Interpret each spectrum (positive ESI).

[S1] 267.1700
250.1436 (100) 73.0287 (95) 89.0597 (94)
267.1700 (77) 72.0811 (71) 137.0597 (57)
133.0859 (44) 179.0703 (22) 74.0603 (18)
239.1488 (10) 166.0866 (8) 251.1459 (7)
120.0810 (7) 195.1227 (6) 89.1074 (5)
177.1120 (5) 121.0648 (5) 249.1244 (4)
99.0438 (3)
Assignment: Ion formula C14H23N2O3+; adduct and structure open. Retention time: 55 s.
Assigned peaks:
  72.0811 C4H10N+
  73.0287 C3H5O2+
  74.0603 C3H8NO+
  89.1074 C4H13N2+
  120.0810 C8H10N+
  121.0648 C8H9O+
  137.0597 C8H9O2+
  166.0866 C9H12NO2+
  179.0703 C10H11O3+ (loss of C4H12N2)
  250.1436 C14H20NO3+ (loss of NH3)
  267.1700 precursor

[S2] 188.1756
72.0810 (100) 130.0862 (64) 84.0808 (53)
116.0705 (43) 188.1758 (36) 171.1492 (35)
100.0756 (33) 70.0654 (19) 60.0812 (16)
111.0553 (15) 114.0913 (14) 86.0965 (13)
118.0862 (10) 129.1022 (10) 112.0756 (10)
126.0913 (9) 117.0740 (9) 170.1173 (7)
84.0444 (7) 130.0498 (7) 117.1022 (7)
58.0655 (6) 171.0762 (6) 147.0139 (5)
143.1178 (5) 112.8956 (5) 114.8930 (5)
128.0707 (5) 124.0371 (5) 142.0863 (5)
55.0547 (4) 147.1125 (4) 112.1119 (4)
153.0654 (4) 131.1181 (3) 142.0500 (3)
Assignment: [M+H]+, C9H21N3O, CC(=O)NCCCNCCCCN, N1-Acetylspermidine [level 2]. Belongs to Organic acids and derivatives > Carboximidic acids and derivatives. Retention time: 16 s.
Assigned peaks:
  55.0547 C4H7+
  58.0655 C3H8N+
  60.0812 C3H10N+
  70.0654 C4H8N+
  72.0810 C4H10N+ (piece *CCCCN)
  84.0444 C4H6NO+
  84.0808 C5H10N+
  86.0965 C5H12N+
  100.0756 C5H10NO+ (piece *CCCNC(C)=O)
  112.1119 C7H14N+ (loss of C2H8N2O)
  114.0913 C6H12NO+ (loss of C3H10N2)
  117.1022 C5H13N2O+ (piece *NCCCNC(C)=O)
  129.1022 C6H13N2O+ (piece *CNCCCNC(C)=O)
  131.1181 C6H15N2O+ (piece *CNCCCNC(C)=O)
  143.1178 C7H15N2O+ (loss of C2H7N)
  171.1492 C9H19N2O+ (loss of NH3)
  188.1758 precursor

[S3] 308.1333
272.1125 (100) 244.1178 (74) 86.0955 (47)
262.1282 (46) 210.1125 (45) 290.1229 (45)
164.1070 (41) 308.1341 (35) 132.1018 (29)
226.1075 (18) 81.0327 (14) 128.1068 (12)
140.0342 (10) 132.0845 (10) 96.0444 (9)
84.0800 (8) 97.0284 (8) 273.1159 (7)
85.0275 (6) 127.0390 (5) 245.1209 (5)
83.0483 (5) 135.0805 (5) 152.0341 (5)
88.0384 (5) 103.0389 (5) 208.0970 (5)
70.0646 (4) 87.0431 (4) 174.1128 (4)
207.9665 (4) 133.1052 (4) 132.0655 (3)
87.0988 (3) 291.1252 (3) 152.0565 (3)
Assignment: Ion C12H22NO8+, likely [M+H]+ of C12H21NO8; structure open. Class: Carboxylic acids and derivatives. Retention time: 23 s.
Structure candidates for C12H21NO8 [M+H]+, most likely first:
  CC(C)CC(NC(=O)C1OC(O)C(O)C(O)C1O)C(=O)O (in silico) (14%)
  CCC(C)C(NC(=O)C1OC(O)C(O)C(O)C1O)C(=O)O (in silico) (3%)
  something else (83%)
Assigned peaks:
  70.0646 C4H8N+
  81.0327 C5H5O+
  83.0483 C5H7O+
  84.0800 C5H10N+
  85.0275 C4H5O2+
  86.0955 C5H12N+
  87.0431 C4H7O2+
  88.0384 C3H6NO2+
  96.0444 C5H6NO+
  97.0284 C5H5O2+
  103.0389 C4H7O3+
  127.0390 C6H7O3+
  128.1068 C7H14NO+
  132.1018 C6H14NO2+
  135.0805 C9H11O+
  140.0342 C6H6NO3+
  152.0341 C7H6NO3+
  164.1070 C10H14NO+
  208.0970 C11H14NO3+
  210.1125 C11H16NO3+ (loss of CH6O5)
  226.1075 C11H16NO4+ (loss of CH6O4)
  244.1178 C11H18NO5+ (loss of CH2O2 + H2O)
  262.1282 C11H20NO6+ (loss of CH2O2)
  272.1125 C12H18NO6+ (loss of 2 H2O)
  290.1229 C12H20NO7+ (loss of H2O)
  308.1341 precursor

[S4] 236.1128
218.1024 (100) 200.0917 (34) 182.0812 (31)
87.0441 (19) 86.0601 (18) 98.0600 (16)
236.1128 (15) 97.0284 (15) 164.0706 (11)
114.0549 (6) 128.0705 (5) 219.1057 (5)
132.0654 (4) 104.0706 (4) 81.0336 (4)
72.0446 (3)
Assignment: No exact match. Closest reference: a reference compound, CC(CO)NC(C=O)C(O)C(O)C(O)CO ([M+H]+ 238.1285), shifted by -2.0157 (-H2). (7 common, 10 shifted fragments) Formula C9H17NO6, [M+H]+. The scaffold is a hypothesis. Retention time: 17 s.
Assigned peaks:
  72.0446 C3H6NO+
  86.0601 C4H8NO+
  97.0284 C5H5O2+
  98.0600 C5H8NO+
  114.0549 C5H8NO2+
  128.0705 C6H10NO2+
  164.0706 C9H10NO2+ (loss of H8O4)
  182.0812 C9H12NO3+ (loss of 3 H2O)
  200.0917 C9H14NO4+ (loss of 2 H2O)
  218.1024 C9H16NO5+ (loss of H2O)
  236.1128 precursor

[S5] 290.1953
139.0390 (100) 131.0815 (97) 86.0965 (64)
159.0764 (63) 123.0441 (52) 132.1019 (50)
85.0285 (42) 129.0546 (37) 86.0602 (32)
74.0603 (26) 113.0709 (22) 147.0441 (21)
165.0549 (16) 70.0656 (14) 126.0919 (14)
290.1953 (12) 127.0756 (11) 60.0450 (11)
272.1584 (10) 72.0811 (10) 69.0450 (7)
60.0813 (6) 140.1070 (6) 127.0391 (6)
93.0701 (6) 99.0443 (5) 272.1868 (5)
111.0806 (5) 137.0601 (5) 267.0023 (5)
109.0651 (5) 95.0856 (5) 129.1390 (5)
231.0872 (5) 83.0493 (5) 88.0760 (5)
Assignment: Fragments are those of a acylcarnitine. Mass fits CAR 7:0;O, C14H27NO5, as [M+H]+. Retention time: 43 s.
Assigned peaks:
  60.0450 C2H6NO+
  60.0813 C3H10N+
  70.0656 C4H8N+
  72.0811 C4H10N+
  74.0603 C3H8NO+
  83.0493 C5H7O+
  85.0285 C4H5O2+
  86.0602 C4H8NO+
  86.0965 C5H12N+
  88.0760 C4H10NO+
  93.0701 C7H9+
  95.0856 C7H11+
  99.0443 C5H7O2+
  109.0651 C7H9O+
  111.0806 C7H11O+
  123.0441 C7H7O2+
  126.0919 C7H12NO+
  127.0391 C6H7O3+
  127.0756 C7H11O2+
  129.0546 C6H9O3+
  132.1019 C6H14NO2+
  137.0601 C8H9O2+
  139.0390 C7H7O3+
  140.1070 C8H14NO+
  147.0441 C9H7O2+
  272.1868 C14H26NO4+ (loss of H2O)
  290.1953 precursor

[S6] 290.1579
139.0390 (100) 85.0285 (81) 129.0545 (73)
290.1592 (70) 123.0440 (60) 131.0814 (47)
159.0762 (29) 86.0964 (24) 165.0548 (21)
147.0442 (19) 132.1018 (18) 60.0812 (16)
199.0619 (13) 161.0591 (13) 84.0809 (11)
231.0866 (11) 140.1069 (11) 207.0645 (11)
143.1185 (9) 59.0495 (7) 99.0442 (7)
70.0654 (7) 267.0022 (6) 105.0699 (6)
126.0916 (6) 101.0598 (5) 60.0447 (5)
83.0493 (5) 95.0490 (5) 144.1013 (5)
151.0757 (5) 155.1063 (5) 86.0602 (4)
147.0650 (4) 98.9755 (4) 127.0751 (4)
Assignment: acylcarnitine; CAR 6:1;O2; C13H23NO6; [M+H]+. Only the carbons, unsaturation and extra oxygens of the chain are known. Retention time: 51 s.
Assigned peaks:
  59.0495 C3H7O+
  60.0447 C2H6NO+
  60.0812 C3H10N+
  70.0654 C4H8N+
  83.0493 C5H7O+
  84.0809 C5H10N+
  85.0285 C4H5O2+
  86.0602 C4H8NO+
  86.0964 C5H12N+
  95.0490 C6H7O+
  99.0442 C5H7O2+
  101.0598 C5H9O2+
  105.0699 C8H9+
  123.0440 C7H7O2+
  126.0916 C7H12NO+
  127.0751 C7H11O2+
  129.0545 C6H9O3+
  132.1018 C6H14NO2+
  139.0390 C7H7O3+
  140.1069 C8H14NO+
  144.1013 C7H14NO2+
  147.0442 C9H7O2+
  147.0650 C6H11O4+
  151.0757 C9H11O2+
  155.1063 C9H15O2+
  161.0591 C10H9O2+
  231.0866 C10H15O6+ (loss of C3H9N)
  290.1592 precursor

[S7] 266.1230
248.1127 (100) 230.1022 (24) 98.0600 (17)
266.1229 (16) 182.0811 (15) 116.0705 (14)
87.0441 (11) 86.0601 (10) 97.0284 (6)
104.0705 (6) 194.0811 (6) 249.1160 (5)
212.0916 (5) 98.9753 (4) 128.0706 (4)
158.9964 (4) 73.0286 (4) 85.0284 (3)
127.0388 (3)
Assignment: Ion C10H20NO7+, likely [M+H]+ of C10H19NO7; structure open. Class: Carboxylic acids and derivatives. Retention time: 18 s.
Structure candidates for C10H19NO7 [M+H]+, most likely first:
  1-[(3-carboxypropyl)amino]-1-deoxy-fructofuranose, O=C(O)CCCNCC1(O)OC(CO)C(O)C1O (30%)
  O=C(O)CCCNCC1(O)OCC(O)C(O)C1O (9%)
  O=C(O)CCCNC1C(O)OC(CO)C(O)C1O (6%)
  O=C(O)CCCNCC(=O)C(O)C(O)C(O)CO (4%)
  O=C(O)CCCNCC1OC(O)(CO)C(O)C1O (3%)
  something else (48%)
Assigned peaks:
  86.0601 C4H8NO+
  87.0441 C4H7O2+
  97.0284 C5H5O2+
  98.0600 C5H8NO+
  104.0705 C4H10NO2+
  116.0705 C5H10NO2+
  182.0811 C9H12NO3+ (loss of CH8O4)
  194.0811 C10H12NO3+ (loss of H8O4)
  212.0916 C10H14NO4+ (loss of 3 H2O)
  230.1022 C10H16NO5+ (loss of 2 H2O)
  248.1127 C10H18NO6+ (loss of H2O)
  266.1229 precursor

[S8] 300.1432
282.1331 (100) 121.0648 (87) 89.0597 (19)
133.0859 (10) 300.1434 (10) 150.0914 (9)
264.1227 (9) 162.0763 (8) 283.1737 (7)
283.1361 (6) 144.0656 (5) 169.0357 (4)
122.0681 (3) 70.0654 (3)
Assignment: Ion C14H22NO6+, likely [M+H]+ of C14H21NO6; structure open. Retention time: 24 s.
Structure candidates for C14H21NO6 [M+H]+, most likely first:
  Oc1ccc(CCNCC2(O)OCC(O)C(O)C2O)cc1 (in silico) (6%)
  OCC1OC(O)(CNCCc2ccc(O)cc2)C(O)C1O (in silico) (5%)
  something else (89%)
Assigned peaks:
  89.0597 C4H9O2+
  121.0648 C8H9O+
  133.0859 C6H13O3+
  144.0656 C6H10NO3+
  150.0914 C9H12NO+
  162.0763 C6H12NO4+
  264.1227 C14H18NO4+ (loss of 2 H2O)
  282.1331 C14H20NO5+ (loss of H2O)
  300.1434 precursor

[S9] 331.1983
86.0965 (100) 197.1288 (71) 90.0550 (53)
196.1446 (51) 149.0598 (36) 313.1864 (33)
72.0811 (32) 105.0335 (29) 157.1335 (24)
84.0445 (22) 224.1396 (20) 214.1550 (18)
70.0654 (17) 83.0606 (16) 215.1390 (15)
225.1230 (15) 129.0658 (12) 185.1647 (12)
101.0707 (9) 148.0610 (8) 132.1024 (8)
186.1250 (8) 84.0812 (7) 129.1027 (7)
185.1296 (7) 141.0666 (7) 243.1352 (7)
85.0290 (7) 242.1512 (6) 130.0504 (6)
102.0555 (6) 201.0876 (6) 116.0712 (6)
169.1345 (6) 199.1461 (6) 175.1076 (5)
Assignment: Ion C14H27N4O5+, likely [M+H]+ of C14H26N4O5; structure open. Retention time: 35 s.
Structure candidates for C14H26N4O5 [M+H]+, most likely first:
  Gln-Leu-Ala, CC(C)CC(NC(=O)C(N)CCC(N)=O)C(=O)NC(C)C(=O)O (23%)
  Gln-Ile-Ala, CCC(C)C(NC(=O)C(N)CCC(N)=O)C(=O)NC(C)C(=O)O (3%)
  something else (74%)
Assigned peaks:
  70.0654 C4H8N+
  72.0811 C4H10N+
  83.0606 C4H7N2+
  84.0445 C4H6NO+
  84.0812 C5H10N+
  85.0290 C4H5O2+
  86.0965 C5H12N+
  90.0550 C3H8NO2+
  101.0707 C4H9N2O+
  102.0555 C4H8NO2+
  105.0335 C7H5O+
  116.0712 C5H10NO2+
  129.0658 C5H9N2O2+
  129.1027 C6H13N2O+
  130.0504 C5H8NO3+
  132.1024 C6H14NO2+
  141.0666 C6H9N2O2+
  148.0610 C5H10NO4+
  149.0598 C9H9O2+
  157.1335 C8H17N2O+
  175.1076 C7H15N2O3+
  185.1647 C10H21N2O+
  196.1446 C10H18N3O+
  197.1288 C10H17N2O2+
  201.0876 C8H13N2O4+
  214.1550 C10H20N3O2+
  215.1390 C10H19N2O3+
  224.1396 C11H18N3O2+
  225.1230 C11H17N2O3+
  313.1864 C14H25N4O4+ (loss of H2O)

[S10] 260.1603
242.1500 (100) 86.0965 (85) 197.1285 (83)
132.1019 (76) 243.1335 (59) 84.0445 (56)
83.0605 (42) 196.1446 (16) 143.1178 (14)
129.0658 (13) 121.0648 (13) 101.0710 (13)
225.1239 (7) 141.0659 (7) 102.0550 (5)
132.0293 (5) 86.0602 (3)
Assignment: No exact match. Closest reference: gamma-Glutamylleucine, CC(C)CC(NC(=O)CCC(N)C(=O)O)C(=O)O ([M+H]+ 261.1445), shifted by -0.9840 (+HN -O). 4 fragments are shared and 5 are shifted. Likely C11H21N3O4, observed as [M+H]+. The scaffold is a hypothesis. Retention time: 37 s.
Assigned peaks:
  83.0605 C4H7N2+
  84.0445 C4H6NO+
  86.0602 C4H8NO+
  86.0965 C5H12N+
  101.0710 C4H9N2O+
  102.0550 C4H8NO2+
  129.0658 C5H9N2O2+
  132.1019 C6H14NO2+
  141.0659 C6H9N2O2+
  197.1285 C10H17N2O2+ (loss of CH5NO2)
  242.1500 C11H20N3O3+ (loss of H2O)
  243.1335 C11H19N2O4+ (loss of NH3)

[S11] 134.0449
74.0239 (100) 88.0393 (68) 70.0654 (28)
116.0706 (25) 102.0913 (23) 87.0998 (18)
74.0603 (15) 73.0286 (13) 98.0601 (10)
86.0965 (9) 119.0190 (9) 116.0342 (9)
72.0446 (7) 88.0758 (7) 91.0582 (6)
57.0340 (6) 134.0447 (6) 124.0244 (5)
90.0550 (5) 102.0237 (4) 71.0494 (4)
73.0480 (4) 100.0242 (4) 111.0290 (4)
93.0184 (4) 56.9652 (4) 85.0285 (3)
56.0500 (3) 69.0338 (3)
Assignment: [M+H]+ of C4H7NO4: Aspartic acid, NC(CC(=O)O)C(=O)O. Class: Carboxylic acids and derivatives. Retention time: 15 s.
Structure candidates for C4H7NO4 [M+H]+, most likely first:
  Aspartic acid, NC(CC(=O)O)C(=O)O (90%)
  something else (10%)
Assigned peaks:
  57.0340 C3H5O+ (loss of CH3NO3)
  72.0446 C3H6NO+ (loss of CH2O3)
  73.0286 C3H5O2+ (loss of CH3NO2)
  74.0239 C2H4NO2+ (loss of C2H4O2)
  88.0393 C3H6NO2+ (loss of CH2O2)
  90.0550 C3H8NO2+ (loss of CO2)
  116.0342 C4H6NO3+ (loss of H2O)
  134.0447 precursor

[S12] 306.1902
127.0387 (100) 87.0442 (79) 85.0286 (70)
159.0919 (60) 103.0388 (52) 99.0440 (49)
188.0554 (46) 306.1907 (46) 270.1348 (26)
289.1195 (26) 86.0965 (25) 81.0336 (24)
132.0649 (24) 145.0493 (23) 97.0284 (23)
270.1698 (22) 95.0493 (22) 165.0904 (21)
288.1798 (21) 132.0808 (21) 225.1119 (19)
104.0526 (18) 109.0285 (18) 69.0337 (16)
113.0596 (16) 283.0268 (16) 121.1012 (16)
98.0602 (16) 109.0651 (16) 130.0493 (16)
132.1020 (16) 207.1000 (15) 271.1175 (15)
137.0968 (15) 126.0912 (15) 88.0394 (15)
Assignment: [M+H]+ of CAR 7:0;O2, C14H27NO6 (rule-based lipid annotation). Retention time: 45 s.
Assigned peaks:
  69.0337 C4H5O+
  81.0336 C5H5O+
  85.0286 C4H5O2+
  86.0965 C5H12N+
  87.0442 C4H7O2+
  88.0394 C3H6NO2+
  95.0493 C6H7O+
  97.0284 C5H5O2+
  98.0602 C5H8NO+
  99.0440 C5H7O2+
  103.0388 C4H7O3+
  109.0285 C6H5O2+
  109.0651 C7H9O+
  113.0596 C6H9O2+
  121.1012 C9H13+
  126.0912 C7H12NO+
  127.0387 C6H7O3+
  130.0493 C5H8NO3+
  132.0649 C5H10NO3+
  132.0808 C9H10N+
  132.1020 C6H14NO2+
  137.0968 C9H13O+
  145.0493 C6H9O4+
  165.0904 C10H13O2+
  225.1119 C12H17O4+ (loss of C2H11NO2)
  270.1698 C14H24NO4+ (loss of 2 H2O)
  288.1798 C14H26NO5+ (loss of H2O)
  306.1907 precursor

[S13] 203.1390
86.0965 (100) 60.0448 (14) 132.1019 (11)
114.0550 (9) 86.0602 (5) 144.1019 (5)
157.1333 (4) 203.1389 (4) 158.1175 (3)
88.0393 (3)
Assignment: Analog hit: Leucylvaline | CC(C)CC(N)C(=O)NC(C(=O)O)C(C)C | [M+H]+ | delta -28.0313 | -C2H4. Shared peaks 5, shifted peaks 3. That gives C9H18N2O3 ([M+H]+). The link is tentative. Retention time: 25 s.
Assigned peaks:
  86.0965 C5H12N+
  88.0393 C3H6NO2+
  132.1019 C6H14NO2+ (loss of C3H5NO)
  157.1333 C8H17N2O+ (loss of CH2O2)
  203.1389 precursor

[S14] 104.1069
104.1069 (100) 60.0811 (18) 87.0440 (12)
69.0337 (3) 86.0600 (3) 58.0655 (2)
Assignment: [M]+ of C5H14NO: Choline, C[N+](C)(C)CCO. Class: Organonitrogen compounds. Retention time: 16 s.
Structure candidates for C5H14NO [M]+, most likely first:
  Choline, C[N+](C)(C)CCO (95%)
  something else (5%)
Assigned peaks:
  58.0655 C3H8N+ dimethyliminium
  60.0811 C3H10N+ protonated trimethylamine
  104.1069 precursor

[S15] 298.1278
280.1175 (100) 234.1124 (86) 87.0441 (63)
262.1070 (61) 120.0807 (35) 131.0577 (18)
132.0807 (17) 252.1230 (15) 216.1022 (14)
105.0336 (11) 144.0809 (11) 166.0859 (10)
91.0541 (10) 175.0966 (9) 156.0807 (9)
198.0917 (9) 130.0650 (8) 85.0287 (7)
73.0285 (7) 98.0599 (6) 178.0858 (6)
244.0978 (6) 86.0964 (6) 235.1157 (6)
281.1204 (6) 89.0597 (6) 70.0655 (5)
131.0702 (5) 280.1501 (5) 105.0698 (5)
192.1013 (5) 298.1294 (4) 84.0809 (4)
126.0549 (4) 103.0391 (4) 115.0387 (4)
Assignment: Level 3: related to the [M+H]+ ion of a known compound, O=CC(NC(Cc1ccccc1)C(=O)O)C(O)C(O)C(O)CO, with -CH2O (-30.0106 Da). (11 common, 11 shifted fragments) Ion C14H20NO6+, neutral C14H19NO6. The link is tentative. Retention time: 39 s.
Assigned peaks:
  85.0287 C4H5O2+
  87.0441 C4H7O2+
  91.0541 C7H7+
  105.0698 C8H9+
  120.0807 C8H10N+
  130.0650 C9H8N+
  132.0807 C9H10N+
  144.0809 C10H10N+
  156.0807 C11H10N+
  166.0859 C9H12NO2+
  178.0858 C10H12NO2+
  192.1013 C11H14NO2+
  198.0917 C13H12NO+
  216.1022 C13H14NO2+ (loss of CH6O4)
  234.1124 C13H16NO3+ (loss of CH2O2 + H2O)
  244.0978 C14H14NO3+ (loss of 3 H2O)
  252.1230 C13H18NO4+ (loss of CH2O2)
  262.1070 C14H16NO4+ (loss of 2 H2O)
  280.1175 C14H18NO5+ (loss of H2O)
  298.1294 precursor

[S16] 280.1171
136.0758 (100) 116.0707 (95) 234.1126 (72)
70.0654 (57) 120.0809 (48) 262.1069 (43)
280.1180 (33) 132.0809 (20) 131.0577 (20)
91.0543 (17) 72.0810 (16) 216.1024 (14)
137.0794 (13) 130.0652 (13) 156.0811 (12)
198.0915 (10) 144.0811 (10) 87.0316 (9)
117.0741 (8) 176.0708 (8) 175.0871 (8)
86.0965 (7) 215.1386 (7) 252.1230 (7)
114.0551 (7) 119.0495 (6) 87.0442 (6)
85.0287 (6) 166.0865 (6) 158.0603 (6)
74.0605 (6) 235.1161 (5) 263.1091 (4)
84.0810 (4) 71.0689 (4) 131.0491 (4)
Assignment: Ion formula C14H18NO5+; adduct and structure open. Class: Carboxylic acids and derivatives. Retention time: 31 s.
Assigned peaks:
  70.0654 C4H8N+
  72.0810 C4H10N+
  74.0605 C3H8NO+
  84.0810 C5H10N+
  85.0287 C4H5O2+
  86.0965 C5H12N+
  87.0442 C4H7O2+
  91.0543 C7H7+
  114.0551 C5H8NO2+
  116.0707 C5H10NO2+
  119.0495 C8H7O+
  120.0809 C8H10N+
  130.0652 C9H8N+
  132.0809 C9H10N+
  136.0758 C8H10NO+
  144.0811 C10H10N+
  156.0811 C11H10N+
  158.0603 C10H8NO+
  166.0865 C9H12NO2+
  176.0708 C10H10NO2+
  198.0915 C13H12NO+ (loss of CH6O4)
  216.1024 C13H14NO2+ (loss of CH2O2 + H2O)
  234.1126 C13H16NO3+ (loss of CH2O2)
  252.1230 C13H18NO4+ (loss of CO)
  262.1069 C14H16NO4+ (loss of H2O)
  280.1180 precursor

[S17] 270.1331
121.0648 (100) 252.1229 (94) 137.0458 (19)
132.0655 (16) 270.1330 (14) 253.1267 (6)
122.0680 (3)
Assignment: Ion C13H20NO5+, likely [M+H]+ of C13H19NO5; structure open. Class: Phenols. Retention time: 24 s.
Assigned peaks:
  121.0648 C8H9O+
  132.0655 C5H10NO3+
  252.1229 C13H18NO4+ (loss of H2O)
  270.1330 precursor

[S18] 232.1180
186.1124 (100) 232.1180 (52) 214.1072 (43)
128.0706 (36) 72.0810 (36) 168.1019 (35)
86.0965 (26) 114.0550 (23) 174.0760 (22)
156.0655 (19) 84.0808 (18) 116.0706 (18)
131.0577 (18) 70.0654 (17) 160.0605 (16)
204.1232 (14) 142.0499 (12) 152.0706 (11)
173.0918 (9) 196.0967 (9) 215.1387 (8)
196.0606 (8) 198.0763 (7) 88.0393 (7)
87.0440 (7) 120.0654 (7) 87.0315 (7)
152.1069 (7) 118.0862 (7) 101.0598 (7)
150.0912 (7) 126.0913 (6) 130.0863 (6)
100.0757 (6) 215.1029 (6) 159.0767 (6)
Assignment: Ion formula C10H18NO5+; adduct and structure open. Class: Carboxylic acids and derivatives. Retention time: 21 s.
Assigned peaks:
  70.0654 C4H8N+
  72.0810 C4H10N+
  84.0808 C5H10N+
  86.0965 C5H12N+
  87.0440 C4H7O2+
  88.0393 C3H6NO2+
  100.0757 C5H10NO+
  101.0598 C5H9O2+
  114.0550 C5H8NO2+
  116.0706 C5H10NO2+
  118.0862 C5H12NO2+
  120.0654 C4H10NO3+
  126.0913 C7H12NO+
  128.0706 C6H10NO2+
  130.0863 C6H12NO2+
  142.0499 C6H8NO3+ (loss of C4H10O2)
  150.0912 C9H12NO+ (loss of CH6O4)
  152.0706 C8H10NO2+ (loss of C2H8O3)
  152.1069 C9H14NO+ (loss of CH4O4)
  156.0655 C7H10NO3+ (loss of C3H8O2)
  160.0605 C6H10NO4+ (loss of C4H8O)
  168.1019 C9H14NO2+ (loss of CH2O2 + H2O)
  174.0760 C7H12NO4+ (loss of C3H6O)
  186.1124 C9H16NO3+ (loss of CH2O2)
  196.0967 C10H14NO3+ (loss of 2 H2O)
  198.0763 C9H12NO4+ (loss of CH6O)
  204.1232 C9H18NO4+ (loss of CO)
  214.1072 C10H16NO4+ (loss of H2O)
  232.1180 precursor

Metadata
Source given for the study: environmental samples
Instrument: Q Exactive
Preparation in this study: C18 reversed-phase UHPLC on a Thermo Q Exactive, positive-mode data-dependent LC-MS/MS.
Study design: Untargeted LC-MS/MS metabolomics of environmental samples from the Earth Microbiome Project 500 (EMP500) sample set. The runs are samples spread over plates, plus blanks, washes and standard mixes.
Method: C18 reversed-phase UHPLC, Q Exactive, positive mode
Data set: EMP 500 Metabolomics
